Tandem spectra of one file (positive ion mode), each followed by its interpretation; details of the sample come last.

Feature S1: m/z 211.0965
strong (>30%): 147.0804 [C10H11O+ (loss of CH2O2 + H2O)] 165.0910 [C10H13O2+ (loss of CH2O2)]
medium (5-30%): 109.1012 [C8H13+] 119.0856 [C9H11+ (loss of C2H4O4)] 137.0598 [C8H9O2+ (loss of C3H6O2)] 153.0910 [C9H13O2+ (loss of C2H2O2)]
weak (<5%): 91.0542 [C7H7+] 137.0961 [C9H13O+ (loss of C2H2O3)] 175.1481 193.0859
-> The ion is C11H15O4+. Confidence 1.00. Eluted at 255 s.

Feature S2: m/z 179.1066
strong (>30%): 137.0598 [C8H9O2+ (loss of C3H6)]
medium (5-30%): 81.0701 [C6H9+ (loss of C5H6O2)] 105.0699 [C8H9+ (loss of C3H6O2)] 109.0648 [C7H9O+ (loss of C4H6O)] 119.0856 [C9H11+ (loss of C2H4O2)] 133.1012 [C10H13+ (loss of CH2O2)] 137.0958 [C9H13O+ (loss of C2H2O)] 161.0962 [C11H13O+ (loss of H2O)] 179.1059 [C11H15O2+ (precursor)]
weak (<5%): 164.0405
-> The ion is C11H15O2+. Confidence 1.00. Eluted at 255 s.

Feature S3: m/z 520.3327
strong (>30%): 89.0598 [C4H9O2+ from *CCOCCO] 133.0860 [C6H13O3+ from *CCOCCOCCO]
medium (5-30%): 87.0442 [C4H7O2+] 177.1123 [C8H17O4+ from *CCOCCOCCOCCO] 503.3068 [C22H47O12+ (loss of NH3)]
weak (<5%): 131.0704 [C6H11O3+] 221.1385 [C10H21O5+ from *CCOCCOCCOCCOCCO]
-> undecaethylene glycol, C22H46O12, [M+NH4]+, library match (level 2). SMILES C(COCCOCCOCCOCCO)OCCOCCOCCOCCOCCOCCO. Eluted at 257 s.

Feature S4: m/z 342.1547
strong (>30%): 117.0547 [C5H9O3+] 261.1125 [C15H17O4+ (loss of CH7NO3)] 307.1181 [C16H19O6+ (loss of H2O + NH3)] 325.1284 [C16H21O7+ (loss of NH3)]
medium (5-30%): 229.1548 243.1018 [C15H15O3+ (loss of CH9NO4)] 279.1234 [C15H19O5+ (loss of CH5NO2)] 289.1075 [C16H17O5+ (loss of 2 H2O + NH3)] 289.1435 307.1543
-> The ion is C16H24NO7+. Confidence 1.00. Eluted at 259 s.

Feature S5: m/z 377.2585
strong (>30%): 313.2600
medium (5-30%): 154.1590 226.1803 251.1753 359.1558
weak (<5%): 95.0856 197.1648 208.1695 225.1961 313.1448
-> Unassigned. Eluted at 260 s.

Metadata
Source given for the study: environmental samples
Instrument: Q Exactive
Study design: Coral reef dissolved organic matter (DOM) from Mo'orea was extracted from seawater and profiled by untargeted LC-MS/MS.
Setting: coral reef, Mo'orea
Method: Q Exactive LC-MS/MS, PPL extract
Material: seawater DOM (PPL extract)
Data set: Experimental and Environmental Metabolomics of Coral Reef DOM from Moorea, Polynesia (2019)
